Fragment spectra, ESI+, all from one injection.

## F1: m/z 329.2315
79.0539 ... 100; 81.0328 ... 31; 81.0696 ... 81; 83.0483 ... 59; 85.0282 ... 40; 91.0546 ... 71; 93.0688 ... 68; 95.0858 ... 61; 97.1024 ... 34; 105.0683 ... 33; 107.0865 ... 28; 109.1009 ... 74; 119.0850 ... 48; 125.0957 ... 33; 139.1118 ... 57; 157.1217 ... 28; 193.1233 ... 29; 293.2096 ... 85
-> Ion formula C18H33O5+; adduct and structure open. Eluted at 180 s.
Peak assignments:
  79.0539: C6H7+
  81.0328: C5H5O+
  81.0696: C6H9+
  83.0483: C5H7O+
  85.0282: C4H5O2+
  91.0546: C7H7+
  93.0688: C7H9+
  95.0858: C7H11+
  97.1024: C7H13+
  105.0683: C8H9+
  107.0865: C8H11+
  109.1009: C8H13+
  119.0850: C9H11+
  125.0957: C8H13O+
  139.1118: C9H15O+ loss of C9H18O4
  157.1217: C9H17O2+ loss of C9H16O3
  293.2096: C18H29O3+ loss of 2 H2O

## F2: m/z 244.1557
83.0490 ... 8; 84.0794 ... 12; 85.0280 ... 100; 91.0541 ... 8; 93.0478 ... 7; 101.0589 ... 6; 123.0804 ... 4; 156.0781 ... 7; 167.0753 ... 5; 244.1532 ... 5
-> Ion formula C12H22NO4+; adduct and structure open. Eluted at 142 s.
Peak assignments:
  83.0490: C5H7O+ loss of C7H15NO3
  84.0794: C5H10N+ loss of C7H12O4
  85.0280: C4H5O2+ loss of C8H17NO2
  91.0541: C7H7+ loss of C5H15NO4
  101.0589: C5H9O2+ loss of C7H13NO2
  123.0804: C8H11O+ loss of C4H11NO3
  244.1532: C12H22NO4+ (precursor)

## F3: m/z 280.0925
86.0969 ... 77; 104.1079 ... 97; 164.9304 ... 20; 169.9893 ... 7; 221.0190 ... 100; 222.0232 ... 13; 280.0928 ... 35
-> Glycero-3-phosphocholine, C[N+](C)(C)CCOP(=O)([O-])OCC(O)CO; C8H20NO6P, [M+Na]+. No standard was run. Class: Glycerophospholipids. Eluted at 16 s.
Peak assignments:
  86.0969: C5H12N+ loss of C3H8NaO6P
  104.1079: C5H14NO+ choline
  221.0190: C5H11NaO6P+ loss of C3H9N
  280.0928: C8H20NNaO6P+ (precursor)
Candidates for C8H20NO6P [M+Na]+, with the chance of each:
  Glycero-3-phosphocholine, C[N+](C)(C)CCOP(=O)([O-])OCC(O)CO (95%)
  other (5%)

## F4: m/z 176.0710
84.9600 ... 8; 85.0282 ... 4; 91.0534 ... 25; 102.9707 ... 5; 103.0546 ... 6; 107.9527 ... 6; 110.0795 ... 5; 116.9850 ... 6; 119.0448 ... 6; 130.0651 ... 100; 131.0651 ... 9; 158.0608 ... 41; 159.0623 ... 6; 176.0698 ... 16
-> Likely formula C10H9NO2 ([M+H]+, ion C10H10NO2+). Eluted at 137 s.
Peak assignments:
  85.0282: C4H5O2+ loss of C6H5N
  91.0534: C7H7+ loss of C3H3NO2
  103.0546: C8H7+ loss of C2H3NO2
  130.0651: C9H8N+ loss of CH2O2
  158.0608: C10H8NO+ loss of H2O
  176.0698: C10H10NO2+ (precursor)

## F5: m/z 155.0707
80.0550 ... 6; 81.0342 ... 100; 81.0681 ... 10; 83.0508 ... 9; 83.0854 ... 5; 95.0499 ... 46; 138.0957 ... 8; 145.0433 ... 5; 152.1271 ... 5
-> Ion formula C8H11O3+; adduct and structure open. Eluted at 147 s.
Peak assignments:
  81.0342: C5H5O+ loss of C3H6O2
  83.0854: C6H11+ loss of C2O3
  95.0499: C6H7O+ loss of C2H4O2
Candidates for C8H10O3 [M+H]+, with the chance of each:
  methyl 3-(furan-2-yl)propanoate, COC(=O)CCc1ccco1 (16%)
  methyl 3-(furan-3-yl)propanoate, COC(=O)CCc1ccoc1 (4%)
  other (80%)

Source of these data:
Species: Mus musculus
Mass spectrometer: maXis
Material: heart tissue
Health: uninfected control
Project: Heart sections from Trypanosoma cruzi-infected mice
